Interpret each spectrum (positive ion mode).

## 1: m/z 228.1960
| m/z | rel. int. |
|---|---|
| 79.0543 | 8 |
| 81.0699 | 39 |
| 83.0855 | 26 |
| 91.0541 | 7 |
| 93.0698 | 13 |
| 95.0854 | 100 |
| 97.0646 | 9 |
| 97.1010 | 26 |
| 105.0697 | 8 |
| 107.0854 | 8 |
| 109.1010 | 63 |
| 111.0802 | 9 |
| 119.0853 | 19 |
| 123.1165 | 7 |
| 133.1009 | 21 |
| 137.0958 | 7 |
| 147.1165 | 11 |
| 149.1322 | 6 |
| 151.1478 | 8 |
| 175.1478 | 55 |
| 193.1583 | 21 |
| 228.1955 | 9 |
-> Ion formula C13H26NO2+; adduct and structure open. Likely class: Fatty Acyls. Confidence 1.00. Retention time: 552 s.
Peak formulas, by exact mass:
  79.0543: C6H7+
  81.0699: C6H9+
  83.0855: C6H11+
  91.0541: C7H7+
  93.0698: C7H9+
  95.0854: C7H11+
  97.0646: C6H9O+
  97.1010: C7H13+
  105.0697: C8H9+
  107.0854: C8H11+
  109.1010: C8H13+
  111.0802: C7H11O+
  119.0853: C9H11+
  123.1165: C9H15+
  147.1165: C11H15+
  149.1322: C11H17+
  151.1478: C11H19+
  175.1478: C13H19+
  193.1583: C13H21O+
  228.1955: C13H26NO2+ precursor

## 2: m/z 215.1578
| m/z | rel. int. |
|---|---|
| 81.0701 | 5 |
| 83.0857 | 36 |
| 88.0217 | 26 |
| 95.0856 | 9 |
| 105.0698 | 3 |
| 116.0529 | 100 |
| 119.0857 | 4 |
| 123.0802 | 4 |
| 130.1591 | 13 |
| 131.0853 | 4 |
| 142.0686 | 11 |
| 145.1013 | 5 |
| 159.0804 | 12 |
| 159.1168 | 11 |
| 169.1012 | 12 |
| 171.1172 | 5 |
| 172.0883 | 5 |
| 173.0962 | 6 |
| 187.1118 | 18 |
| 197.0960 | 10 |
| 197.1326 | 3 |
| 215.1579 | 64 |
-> Ion C11H23N2S+, likely [M+H]+ of C11H22N2S; structure open. Confidence 0.97. Retention time: 552 s.
Peak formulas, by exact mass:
  81.0701: C6H9+
  83.0857: C6H11+
  88.0217: C3H6NS+
  95.0856: C7H11+
  116.0529: C5H10NS+
  130.1591: C8H20N+
  142.0686: C7H12NS+
  215.1579: C11H23N2S+ precursor

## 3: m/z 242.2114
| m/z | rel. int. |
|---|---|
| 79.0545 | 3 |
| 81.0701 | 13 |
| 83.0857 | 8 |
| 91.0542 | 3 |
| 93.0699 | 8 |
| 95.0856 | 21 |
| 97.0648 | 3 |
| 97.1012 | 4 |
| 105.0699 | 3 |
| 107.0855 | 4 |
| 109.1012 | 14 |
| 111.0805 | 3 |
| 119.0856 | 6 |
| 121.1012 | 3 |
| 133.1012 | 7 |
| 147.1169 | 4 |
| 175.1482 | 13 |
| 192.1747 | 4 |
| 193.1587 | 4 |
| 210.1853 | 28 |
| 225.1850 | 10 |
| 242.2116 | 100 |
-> Ion formula C14H28NO2+; adduct and structure open. Confidence 1.00. Retention time: 552 s.
Peak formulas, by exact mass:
  79.0545: C6H7+
  81.0701: C6H9+
  83.0857: C6H11+
  91.0542: C7H7+
  93.0699: C7H9+
  95.0856: C7H11+
  97.0648: C6H9O+
  97.1012: C7H13+
  105.0699: C8H9+
  107.0855: C8H11+
  109.1012: C8H13+
  111.0805: C7H11O+
  119.0856: C9H11+
  121.1012: C9H13+
  147.1169: C11H15+
  175.1482: C13H19+
  192.1747: C13H22N+
  193.1587: C13H21O+
  210.1853: C13H24NO+
  225.1850: C14H25O2+
  242.2116: C14H28NO2+ precursor

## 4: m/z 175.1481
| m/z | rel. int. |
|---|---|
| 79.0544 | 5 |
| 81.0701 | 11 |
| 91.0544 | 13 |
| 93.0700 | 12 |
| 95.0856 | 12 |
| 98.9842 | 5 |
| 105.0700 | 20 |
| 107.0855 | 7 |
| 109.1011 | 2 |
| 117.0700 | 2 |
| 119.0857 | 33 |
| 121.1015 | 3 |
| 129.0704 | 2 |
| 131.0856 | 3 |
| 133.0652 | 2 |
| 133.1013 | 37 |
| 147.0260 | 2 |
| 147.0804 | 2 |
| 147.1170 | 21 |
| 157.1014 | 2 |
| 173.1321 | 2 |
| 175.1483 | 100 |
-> Ion formula C13H19+; adduct and structure open. Possibly formed in the source. Confidence 1.00. Retention time: 553 s.
Peak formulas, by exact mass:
  79.0544: C6H7+
  81.0701: C6H9+
  91.0544: C7H7+
  93.0700: C7H9+
  95.0856: C7H11+
  105.0700: C8H9+
  107.0855: C8H11+
  109.1011: C8H13+
  117.0700: C9H9+
  119.0857: C9H11+
  121.1015: C9H13+
  131.0856: C10H11+
  147.1170: C11H15+
  175.1483: C13H19+ precursor

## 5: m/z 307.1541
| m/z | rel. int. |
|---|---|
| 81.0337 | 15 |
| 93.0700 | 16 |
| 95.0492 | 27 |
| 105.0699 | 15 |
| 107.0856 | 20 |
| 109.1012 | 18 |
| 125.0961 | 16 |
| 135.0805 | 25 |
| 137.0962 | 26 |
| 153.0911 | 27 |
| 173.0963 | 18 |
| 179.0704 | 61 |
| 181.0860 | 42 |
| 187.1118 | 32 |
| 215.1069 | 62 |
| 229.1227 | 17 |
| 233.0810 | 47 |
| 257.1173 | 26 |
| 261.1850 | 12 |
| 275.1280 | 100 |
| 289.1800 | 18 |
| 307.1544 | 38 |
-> Ion C17H23O5+, likely [M+H]+ of C17H22O5; structure open. Confidence 0.92. Retention time: 555 s.
Peak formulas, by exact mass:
  81.0337: C5H5O+
  93.0700: C7H9+
  95.0492: C6H7O+
  105.0699: C8H9+
  107.0856: C8H11+
  109.1012: C8H13+
  125.0961: C8H13O+
  135.0805: C9H11O+
  137.0962: C9H13O+
  153.0911: C9H13O2+
  173.0963: C12H13O+
  179.0704: C10H11O3+
  181.0860: C10H13O3+
  187.1118: C13H15O+
  215.1069: C14H15O2+
  229.1227: C15H17O2+
  233.0810: C13H13O4+
  257.1173: C16H17O3+
  275.1280: C16H19O4+
  307.1544: C17H23O5+ precursor

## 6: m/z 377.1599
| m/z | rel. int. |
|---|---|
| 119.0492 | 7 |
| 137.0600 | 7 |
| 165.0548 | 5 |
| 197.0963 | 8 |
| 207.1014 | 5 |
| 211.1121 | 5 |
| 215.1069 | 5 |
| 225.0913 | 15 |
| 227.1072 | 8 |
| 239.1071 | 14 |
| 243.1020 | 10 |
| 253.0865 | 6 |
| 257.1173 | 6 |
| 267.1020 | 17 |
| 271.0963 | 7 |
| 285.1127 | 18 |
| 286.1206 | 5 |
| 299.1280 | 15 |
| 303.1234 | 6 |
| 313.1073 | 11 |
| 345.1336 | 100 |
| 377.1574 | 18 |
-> Ion formula C20H25O7+; adduct and structure open. Confidence 0.98. Retention time: 555 s.
Peak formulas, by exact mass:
  119.0492: C8H7O+
  137.0600: C8H9O2+
  165.0548: C9H9O3+
  197.0963: C14H13O+
  207.1014: C12H15O3+
  211.1121: C15H15O+
  215.1069: C14H15O2+
  225.0913: C15H13O2+
  227.1072: C15H15O2+
  239.1071: C16H15O2+
  243.1020: C15H15O3+
  257.1173: C16H17O3+
  267.1020: C17H15O3+
  271.0963: C16H15O4+
  285.1127: C17H17O4+
  299.1280: C18H19O4+
  303.1234: C17H19O5+
  313.1073: C18H17O5+
  345.1336: C19H21O6+
  377.1574: C20H25O7+ precursor

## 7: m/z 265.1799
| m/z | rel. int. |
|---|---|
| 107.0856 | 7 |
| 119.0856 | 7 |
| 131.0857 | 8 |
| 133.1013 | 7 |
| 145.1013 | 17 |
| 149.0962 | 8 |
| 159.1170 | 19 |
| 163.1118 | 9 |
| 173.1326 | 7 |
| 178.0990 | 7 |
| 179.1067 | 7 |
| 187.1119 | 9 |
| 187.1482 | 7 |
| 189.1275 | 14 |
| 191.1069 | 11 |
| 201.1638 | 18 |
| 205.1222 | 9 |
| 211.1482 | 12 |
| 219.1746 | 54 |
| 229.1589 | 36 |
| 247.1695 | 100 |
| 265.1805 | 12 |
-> Ion C16H25O3+, likely [M+H]+ of C16H24O3; structure open. Confidence 0.90. Retention time: 556 s.
Peak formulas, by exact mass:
  107.0856: C8H11+
  119.0856: C9H11+
  131.0857: C10H11+
  149.0962: C10H13O+
  159.1170: C12H15+
  163.1118: C11H15O+
  173.1326: C13H17+
  179.1067: C11H15O2+
  187.1119: C13H15O+
  187.1482: C14H19+
  189.1275: C13H17O+
  191.1069: C12H15O2+
  201.1638: C15H21+
  205.1222: C13H17O2+
  211.1482: C16H19+
  219.1746: C15H23O+
  229.1589: C16H21O+
  247.1695: C16H23O2+
  265.1805: C16H25O3+ precursor

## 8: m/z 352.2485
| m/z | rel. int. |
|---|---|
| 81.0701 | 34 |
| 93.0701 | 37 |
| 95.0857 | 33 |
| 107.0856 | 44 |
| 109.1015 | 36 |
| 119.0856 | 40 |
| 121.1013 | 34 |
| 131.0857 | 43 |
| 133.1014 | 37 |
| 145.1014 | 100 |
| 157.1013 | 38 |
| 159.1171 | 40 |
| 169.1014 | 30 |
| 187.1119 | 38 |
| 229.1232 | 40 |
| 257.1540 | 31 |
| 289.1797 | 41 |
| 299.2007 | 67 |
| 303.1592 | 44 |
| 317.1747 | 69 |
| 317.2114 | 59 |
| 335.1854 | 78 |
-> Ion C20H34NO4+, likely [M+NH4]+ of C20H30O4; structure open. Confidence 0.95. Retention time: 557 s.
Peak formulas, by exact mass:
  81.0701: C6H9+
  93.0701: C7H9+
  95.0857: C7H11+
  107.0856: C8H11+
  109.1015: C8H13+
  119.0856: C9H11+
  121.1013: C9H13+
  131.0857: C10H11+
  157.1013: C12H13+
  159.1171: C12H15+
  169.1014: C13H13+
  187.1119: C13H15O+
  257.1540: C17H21O2+
  289.1797: C18H25O3+
  299.2007: C20H27O2+
  317.2114: C20H29O3+

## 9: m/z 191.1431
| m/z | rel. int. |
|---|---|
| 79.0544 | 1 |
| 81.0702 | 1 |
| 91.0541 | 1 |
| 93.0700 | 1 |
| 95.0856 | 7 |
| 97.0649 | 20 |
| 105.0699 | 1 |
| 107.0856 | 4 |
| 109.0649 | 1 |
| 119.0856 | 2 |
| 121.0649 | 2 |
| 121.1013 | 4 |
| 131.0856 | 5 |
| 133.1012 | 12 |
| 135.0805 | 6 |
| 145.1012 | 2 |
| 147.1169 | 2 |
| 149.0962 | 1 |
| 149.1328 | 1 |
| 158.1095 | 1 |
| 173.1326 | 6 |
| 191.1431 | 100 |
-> Ion formula C13H19O+; adduct and structure open. Confidence 1.00. Retention time: 559 s.
Peak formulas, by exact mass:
  93.0700: C7H9+
  95.0856: C7H11+
  97.0649: C6H9O+
  105.0699: C8H9+
  107.0856: C8H11+
  109.0649: C7H9O+
  119.0856: C9H11+
  121.0649: C8H9O+
  121.1013: C9H13+
  131.0856: C10H11+
  135.0805: C9H11O+
  147.1169: C11H15+
  149.0962: C10H13O+
  149.1328: C11H17+
  173.1326: C13H17+
  191.1431: C13H19O+ precursor

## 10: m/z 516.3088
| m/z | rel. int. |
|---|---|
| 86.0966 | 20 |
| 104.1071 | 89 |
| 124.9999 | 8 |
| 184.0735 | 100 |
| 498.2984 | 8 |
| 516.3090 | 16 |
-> Lipid: LPC 18:4 (C26H46NO7P, [M+H]+). Retention time: 561 s.
Peak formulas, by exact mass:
  86.0966: C5H12N+
  104.1071: C5H14NO+
  124.9999: C2H6O4P+
  184.0735: C5H15NO4P+
  498.2984: C26H45NO6P+
  516.3090: C26H47NO7P+ precursor

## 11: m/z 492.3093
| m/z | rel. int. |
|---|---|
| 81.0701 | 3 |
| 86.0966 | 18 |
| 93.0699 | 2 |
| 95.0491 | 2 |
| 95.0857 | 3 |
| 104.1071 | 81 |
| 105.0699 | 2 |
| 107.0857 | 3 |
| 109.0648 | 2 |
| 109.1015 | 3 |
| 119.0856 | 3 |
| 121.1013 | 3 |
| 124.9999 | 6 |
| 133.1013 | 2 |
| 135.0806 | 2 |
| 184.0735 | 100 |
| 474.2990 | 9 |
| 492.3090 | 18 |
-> Level 3: LPC 16:2 | C24H46NO7P | [M+H]+. Retention time: 562 s.
Peak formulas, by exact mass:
  86.0966: C5H12N+
  104.1071: C5H14NO+
  124.9999: C2H6O4P+
  184.0735: C5H15NO4P+
  474.2990: C24H45NO6P+
  492.3090: C24H47NO7P+ precursor

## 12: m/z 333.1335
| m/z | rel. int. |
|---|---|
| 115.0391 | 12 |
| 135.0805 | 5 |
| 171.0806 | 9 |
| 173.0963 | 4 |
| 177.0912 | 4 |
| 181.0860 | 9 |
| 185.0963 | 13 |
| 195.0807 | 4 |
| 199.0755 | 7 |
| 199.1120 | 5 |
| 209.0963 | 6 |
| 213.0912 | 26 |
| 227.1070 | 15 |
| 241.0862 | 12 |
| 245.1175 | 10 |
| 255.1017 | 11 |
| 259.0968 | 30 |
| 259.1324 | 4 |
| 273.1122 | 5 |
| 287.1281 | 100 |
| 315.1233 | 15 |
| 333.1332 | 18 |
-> Ion C18H21O6+, likely [M+H]+ of C18H20O6; structure open. Confidence 0.90. Retention time: 563 s.
Peak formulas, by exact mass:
  115.0391: C5H7O3+
  135.0805: C9H11O+
  171.0806: C12H11O+
  173.0963: C12H13O+
  177.0912: C11H13O2+
  181.0860: C10H13O3+
  185.0963: C13H13O+
  195.0807: C14H11O+
  199.0755: C13H11O2+
  199.1120: C14H15O+
  209.0963: C15H13O+
  213.0912: C14H13O2+
  227.1070: C15H15O2+
  241.0862: C15H13O3+
  245.1175: C15H17O3+
  255.1017: C16H15O3+
  259.0968: C15H15O4+
  259.1324: C16H19O3+
  273.1122: C16H17O4+
  287.1281: C17H19O4+
  315.1233: C18H19O5+
  333.1332: C18H21O6+ precursor

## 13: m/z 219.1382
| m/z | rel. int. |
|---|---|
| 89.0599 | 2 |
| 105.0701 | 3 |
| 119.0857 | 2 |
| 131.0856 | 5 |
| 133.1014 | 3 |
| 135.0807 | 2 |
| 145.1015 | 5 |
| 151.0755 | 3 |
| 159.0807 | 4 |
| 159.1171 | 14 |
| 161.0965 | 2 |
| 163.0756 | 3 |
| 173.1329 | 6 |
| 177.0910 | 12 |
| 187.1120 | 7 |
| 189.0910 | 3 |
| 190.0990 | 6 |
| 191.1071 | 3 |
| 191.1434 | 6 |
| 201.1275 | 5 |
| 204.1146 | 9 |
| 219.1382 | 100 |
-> Ion formula C14H19O2+; adduct and structure open. Confidence 1.00. Retention time: 564 s.
Peak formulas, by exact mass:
  105.0701: C8H9+
  119.0857: C9H11+
  131.0856: C10H11+
  135.0807: C9H11O+
  151.0755: C9H11O2+
  159.0807: C11H11O+
  159.1171: C12H15+
  161.0965: C11H13O+
  163.0756: C10H11O2+
  173.1329: C13H17+
  177.0910: C11H13O2+
  187.1120: C13H15O+
  189.0910: C12H13O2+
  190.0990: C12H14O2+•
  191.1071: C12H15O2+
  191.1434: C13H19O+
  201.1275: C14H17O+
  204.1146: C13H16O2+•
  219.1382: C14H19O2+ precursor

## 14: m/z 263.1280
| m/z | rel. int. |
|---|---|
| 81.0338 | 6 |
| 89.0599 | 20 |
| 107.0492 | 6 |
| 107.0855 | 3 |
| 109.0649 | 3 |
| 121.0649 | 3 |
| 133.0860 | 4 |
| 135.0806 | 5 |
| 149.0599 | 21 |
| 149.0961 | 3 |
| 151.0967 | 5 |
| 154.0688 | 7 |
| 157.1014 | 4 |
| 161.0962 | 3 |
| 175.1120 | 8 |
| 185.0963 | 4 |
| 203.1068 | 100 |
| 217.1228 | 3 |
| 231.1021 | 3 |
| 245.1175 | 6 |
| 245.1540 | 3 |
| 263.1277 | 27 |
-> Ion formula C15H19O4+; adduct and structure open. Confidence 1.00. Retention time: 565 s.
Peak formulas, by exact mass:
  81.0338: C5H5O+
  107.0492: C7H7O+
  135.0806: C9H11O+
  149.0599: C9H9O2+
  175.1120: C12H15O+
  185.0963: C13H13O+
  203.1068: C13H15O2+
  245.1175: C15H17O3+
  263.1277: C15H19O4+ precursor

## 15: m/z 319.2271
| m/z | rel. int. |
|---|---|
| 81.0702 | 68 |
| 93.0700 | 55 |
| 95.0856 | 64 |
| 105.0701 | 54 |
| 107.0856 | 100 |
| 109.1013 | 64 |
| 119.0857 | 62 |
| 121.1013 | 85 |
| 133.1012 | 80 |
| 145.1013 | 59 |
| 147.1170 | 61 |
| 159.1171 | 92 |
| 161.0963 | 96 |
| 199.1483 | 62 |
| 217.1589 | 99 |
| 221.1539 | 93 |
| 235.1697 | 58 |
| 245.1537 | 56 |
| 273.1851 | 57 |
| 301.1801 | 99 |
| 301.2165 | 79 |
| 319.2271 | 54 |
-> Ion formula C20H31O3+; adduct and structure open. Confidence 1.00. Retention time: 565 s.
Peak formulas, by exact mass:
  81.0702: C6H9+
  93.0700: C7H9+
  95.0856: C7H11+
  105.0701: C8H9+
  107.0856: C8H11+
  109.1013: C8H13+
  119.0857: C9H11+
  121.1013: C9H13+
  147.1170: C11H15+
  159.1171: C12H15+
  161.0963: C11H13O+
  199.1483: C15H19+
  217.1589: C15H21O+
  221.1539: C14H21O2+
  235.1697: C15H23O2+
  245.1537: C16H21O2+
  273.1851: C18H25O2+
  301.2165: C20H29O2+
  319.2271: C20H31O3+ precursor

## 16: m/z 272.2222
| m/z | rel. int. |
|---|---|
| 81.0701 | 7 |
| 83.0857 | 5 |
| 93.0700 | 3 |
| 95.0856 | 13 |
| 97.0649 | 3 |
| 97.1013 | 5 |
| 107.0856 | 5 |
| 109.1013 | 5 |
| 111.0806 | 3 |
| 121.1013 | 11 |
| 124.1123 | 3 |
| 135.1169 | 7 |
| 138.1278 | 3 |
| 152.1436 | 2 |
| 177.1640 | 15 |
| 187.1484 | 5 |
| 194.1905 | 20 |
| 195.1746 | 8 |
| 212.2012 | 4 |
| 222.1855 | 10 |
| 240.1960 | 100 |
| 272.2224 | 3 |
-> Ion formula C15H30NO3+; adduct and structure open. Confidence 1.00. Retention time: 570 s.
Peak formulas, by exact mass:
  81.0701: C6H9+
  83.0857: C6H11+
  95.0856: C7H11+
  97.1013: C7H13+
  107.0856: C8H11+
  109.1013: C8H13+
  121.1013: C9H13+
  135.1169: C10H15+
  177.1640: C13H21+
  187.1484: C14H19+
  194.1905: C13H24N+
  195.1746: C13H23O+
  212.2012: C13H26NO+
  222.1855: C14H24NO+
  240.1960: C14H26NO2+
  272.2224: C15H30NO3+ precursor

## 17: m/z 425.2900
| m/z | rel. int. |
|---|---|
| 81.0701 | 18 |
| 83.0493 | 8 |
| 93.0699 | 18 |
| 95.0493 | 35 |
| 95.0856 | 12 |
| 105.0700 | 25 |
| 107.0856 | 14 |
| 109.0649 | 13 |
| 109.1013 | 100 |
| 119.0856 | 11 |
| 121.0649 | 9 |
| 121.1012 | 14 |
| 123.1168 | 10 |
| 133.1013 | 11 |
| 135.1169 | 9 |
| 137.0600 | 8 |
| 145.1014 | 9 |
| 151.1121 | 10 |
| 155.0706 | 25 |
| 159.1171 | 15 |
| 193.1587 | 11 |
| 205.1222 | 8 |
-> Ion C24H41O6+, likely [M+H]+ of C24H40O6; structure open. Confidence 0.92. Retention time: 571 s.
Peak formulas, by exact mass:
  81.0701: C6H9+
  83.0493: C5H7O+
  93.0699: C7H9+
  95.0493: C6H7O+
  95.0856: C7H11+
  105.0700: C8H9+
  107.0856: C8H11+
  109.0649: C7H9O+
  109.1013: C8H13+
  119.0856: C9H11+
  121.0649: C8H9O+
  121.1012: C9H13+
  123.1168: C9H15+
  135.1169: C10H15+
  137.0600: C8H9O2+
  151.1121: C10H15O+
  155.0706: C8H11O3+
  159.1171: C12H15+
  193.1587: C13H21O+
  205.1222: C13H17O2+

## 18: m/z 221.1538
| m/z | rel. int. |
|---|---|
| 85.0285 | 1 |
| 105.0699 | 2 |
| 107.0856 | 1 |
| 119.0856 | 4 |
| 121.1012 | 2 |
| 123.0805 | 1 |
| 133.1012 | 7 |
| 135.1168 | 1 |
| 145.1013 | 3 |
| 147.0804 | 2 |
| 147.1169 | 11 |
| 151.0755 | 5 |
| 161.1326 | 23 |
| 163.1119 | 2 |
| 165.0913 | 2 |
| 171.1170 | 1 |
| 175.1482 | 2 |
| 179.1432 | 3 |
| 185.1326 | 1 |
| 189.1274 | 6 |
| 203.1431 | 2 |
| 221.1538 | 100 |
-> Ion formula C14H21O2+; adduct and structure open. Confidence 1.00. Retention time: 571 s.
Peak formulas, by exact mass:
  85.0285: C4H5O2+
  105.0699: C8H9+
  107.0856: C8H11+
  119.0856: C9H11+
  121.1012: C9H13+
  123.0805: C8H11O+
  135.1168: C10H15+
  147.0804: C10H11O+
  147.1169: C11H15+
  151.0755: C9H11O2+
  161.1326: C12H17+
  163.1119: C11H15O+
  165.0913: C10H13O2+
  171.1170: C13H15+
  175.1482: C13H19+
  179.1432: C12H19O+
  185.1326: C14H17+
  189.1274: C13H17O+
  203.1431: C14H19O+
  221.1538: C14H21O2+ precursor

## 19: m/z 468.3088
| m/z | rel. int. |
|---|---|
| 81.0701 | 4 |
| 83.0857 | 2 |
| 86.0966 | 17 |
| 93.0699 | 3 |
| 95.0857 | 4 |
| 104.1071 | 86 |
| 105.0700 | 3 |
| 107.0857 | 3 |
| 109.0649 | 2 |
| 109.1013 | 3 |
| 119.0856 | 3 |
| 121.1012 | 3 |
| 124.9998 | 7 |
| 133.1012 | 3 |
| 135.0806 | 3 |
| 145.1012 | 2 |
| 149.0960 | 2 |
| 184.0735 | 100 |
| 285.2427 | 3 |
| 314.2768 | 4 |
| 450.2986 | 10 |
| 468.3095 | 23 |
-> LPC 14:0, C22H46NO7P, [M+H]+; lysophosphatidylcholine by its class-specific fragments. The spectrum gives chain length, not branching or attachment site. Retention time: 572 s.
Peak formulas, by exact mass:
  86.0966: C5H12N+
  95.0857: C7H11+
  104.1071: C5H14NO+
  124.9998: C2H6O4P+
  184.0735: C5H15NO4P+
  450.2986: C22H45NO6P+
  468.3095: C22H47NO7P+ precursor

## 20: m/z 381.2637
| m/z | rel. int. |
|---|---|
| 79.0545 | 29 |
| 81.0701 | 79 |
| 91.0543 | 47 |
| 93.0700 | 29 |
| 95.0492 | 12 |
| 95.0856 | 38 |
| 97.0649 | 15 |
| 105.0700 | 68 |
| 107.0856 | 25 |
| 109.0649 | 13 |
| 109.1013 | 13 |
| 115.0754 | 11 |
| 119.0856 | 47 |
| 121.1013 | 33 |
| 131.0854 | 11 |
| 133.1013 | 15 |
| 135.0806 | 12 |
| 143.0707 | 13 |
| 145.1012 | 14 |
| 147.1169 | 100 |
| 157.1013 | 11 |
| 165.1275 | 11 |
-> Ion C22H37O5+, likely [M+H]+ of C22H36O5; structure open. Confidence 0.77. Retention time: 572 s.
Peak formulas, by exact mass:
  79.0545: C6H7+
  81.0701: C6H9+
  91.0543: C7H7+
  93.0700: C7H9+
  95.0492: C6H7O+
  95.0856: C7H11+
  97.0649: C6H9O+
  105.0700: C8H9+
  107.0856: C8H11+
  109.0649: C7H9O+
  109.1013: C8H13+
  115.0754: C6H11O2+
  119.0856: C9H11+
  121.1013: C9H13+
  131.0854: C10H11+
  135.0806: C9H11O+
  143.0707: C7H11O3+
  147.1169: C11H15+
  157.1013: C12H13+
  165.1275: C11H17O+

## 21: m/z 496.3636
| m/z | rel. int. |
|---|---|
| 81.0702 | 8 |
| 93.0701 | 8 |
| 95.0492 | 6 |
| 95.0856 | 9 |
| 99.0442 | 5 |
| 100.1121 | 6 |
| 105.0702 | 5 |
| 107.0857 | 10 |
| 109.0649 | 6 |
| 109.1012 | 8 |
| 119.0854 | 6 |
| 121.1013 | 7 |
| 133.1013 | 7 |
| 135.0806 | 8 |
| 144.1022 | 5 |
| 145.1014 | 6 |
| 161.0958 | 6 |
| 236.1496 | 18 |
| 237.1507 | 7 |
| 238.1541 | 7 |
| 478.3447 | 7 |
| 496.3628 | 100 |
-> LDGTS 18:3, C28H49NO6, [M+H]+; lyso-DGTS or lyso-DGTA betaine lipid by its class-specific fragments. Retention time: 572 s.
Peak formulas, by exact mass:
  81.0702: C6H9+
  93.0701: C7H9+
  95.0492: C6H7O+
  95.0856: C7H11+
  99.0442: C5H7O2+
  100.1121: C6H14N+
  105.0702: C8H9+
  107.0857: C8H11+
  109.0649: C7H9O+
  109.1012: C8H13+
  119.0854: C9H11+
  121.1013: C9H13+
  135.0806: C9H11O+
  144.1022: C7H14NO2+
  161.0958: C11H13O+
  236.1496: C10H22NO5+
  496.3628: C28H50NO6+ precursor

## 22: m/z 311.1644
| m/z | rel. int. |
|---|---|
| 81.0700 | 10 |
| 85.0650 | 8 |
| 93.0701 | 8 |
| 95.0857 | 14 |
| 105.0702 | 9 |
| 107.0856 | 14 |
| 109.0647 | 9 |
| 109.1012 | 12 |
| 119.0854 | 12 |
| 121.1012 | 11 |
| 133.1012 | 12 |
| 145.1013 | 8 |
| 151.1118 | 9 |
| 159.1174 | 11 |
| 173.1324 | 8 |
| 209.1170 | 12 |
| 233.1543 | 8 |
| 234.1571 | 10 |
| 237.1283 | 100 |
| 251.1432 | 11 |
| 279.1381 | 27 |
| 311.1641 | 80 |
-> Ion formula C20H23O3+; adduct and structure open. Confidence 0.99. Retention time: 574 s.
Peak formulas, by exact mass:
  81.0700: C6H9+
  85.0650: C5H9O+
  93.0701: C7H9+
  95.0857: C7H11+
  105.0702: C8H9+
  107.0856: C8H11+
  109.0647: C7H9O+
  109.1012: C8H13+
  119.0854: C9H11+
  121.1012: C9H13+
  151.1118: C10H15O+
  159.1174: C12H15+
  173.1324: C13H17+
  209.1170: C12H17O3+
  237.1283: C17H17O+
  251.1432: C18H19O+
  279.1381: C19H19O2+
  311.1641: C20H23O3+ precursor

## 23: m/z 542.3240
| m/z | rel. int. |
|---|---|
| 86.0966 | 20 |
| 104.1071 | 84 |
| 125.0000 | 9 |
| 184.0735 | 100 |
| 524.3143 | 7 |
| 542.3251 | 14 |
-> Fragments are those of a lysophosphatidylcholine. Mass fits LPC 20:5, C28H48NO7P, as [M+H]+. Retention time: 577 s.
Peak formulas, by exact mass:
  86.0966: C5H12N+
  104.1071: C5H14NO+
  125.0000: C2H6O4P+
  184.0735: C5H15NO4P+
  524.3143: C28H47NO6P+
  542.3251: C28H49NO7P+ precursor

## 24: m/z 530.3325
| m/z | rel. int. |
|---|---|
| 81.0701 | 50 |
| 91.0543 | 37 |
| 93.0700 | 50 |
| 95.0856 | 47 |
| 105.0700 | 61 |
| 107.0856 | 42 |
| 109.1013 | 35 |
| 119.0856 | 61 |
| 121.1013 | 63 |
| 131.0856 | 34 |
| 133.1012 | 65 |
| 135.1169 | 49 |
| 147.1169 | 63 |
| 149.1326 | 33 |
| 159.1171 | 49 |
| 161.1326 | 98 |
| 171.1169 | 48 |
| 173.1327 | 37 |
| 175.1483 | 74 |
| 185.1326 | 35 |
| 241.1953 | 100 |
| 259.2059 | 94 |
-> Ion C27H48NO9+, likely [M+NH4]+ of C27H44O9; structure open. Confidence 0.97. Retention time: 578 s.
Peak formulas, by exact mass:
  81.0701: C6H9+
  91.0543: C7H7+
  93.0700: C7H9+
  95.0856: C7H11+
  105.0700: C8H9+
  107.0856: C8H11+
  109.1013: C8H13+
  119.0856: C9H11+
  121.1013: C9H13+
  131.0856: C10H11+
  135.1169: C10H15+
  147.1169: C11H15+
  149.1326: C11H17+
  159.1171: C12H15+
  161.1326: C12H17+
  171.1169: C13H15+
  173.1327: C13H17+
  175.1483: C13H19+
  185.1326: C14H17+
  241.1953: C18H25+
  259.2059: C18H27O+

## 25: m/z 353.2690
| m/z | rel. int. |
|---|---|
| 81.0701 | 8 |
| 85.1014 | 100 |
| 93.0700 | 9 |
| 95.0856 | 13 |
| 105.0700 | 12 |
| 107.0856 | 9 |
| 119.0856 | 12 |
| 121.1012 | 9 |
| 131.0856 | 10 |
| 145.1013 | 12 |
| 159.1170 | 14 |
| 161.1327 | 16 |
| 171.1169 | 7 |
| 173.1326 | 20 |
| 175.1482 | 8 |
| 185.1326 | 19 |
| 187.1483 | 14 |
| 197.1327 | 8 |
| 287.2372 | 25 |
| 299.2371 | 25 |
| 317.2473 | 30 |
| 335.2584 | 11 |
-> Ion C21H37O4+, likely [M+H]+ of C21H36O4; structure open. Confidence 0.88. Retention time: 579 s.
Peak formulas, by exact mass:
  81.0701: C6H9+
  85.1014: C6H13+
  93.0700: C7H9+
  95.0856: C7H11+
  105.0700: C8H9+
  107.0856: C8H11+
  119.0856: C9H11+
  121.1012: C9H13+
  131.0856: C10H11+
  159.1170: C12H15+
  161.1327: C12H17+
  171.1169: C13H15+
  173.1326: C13H17+
  175.1482: C13H19+
  185.1326: C14H17+
  187.1483: C14H19+
  287.2372: C20H31O+
  299.2371: C21H31O+
  317.2473: C21H33O2+
  335.2584: C21H35O3+

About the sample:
Source given for the study: Ocean Environmental Samples
Mass spectrometer: Q Exactive
Study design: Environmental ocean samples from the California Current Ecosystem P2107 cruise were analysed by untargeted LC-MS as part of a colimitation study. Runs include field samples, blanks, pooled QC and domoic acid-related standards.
Sample metadata: method: Q Exactive
Dataset: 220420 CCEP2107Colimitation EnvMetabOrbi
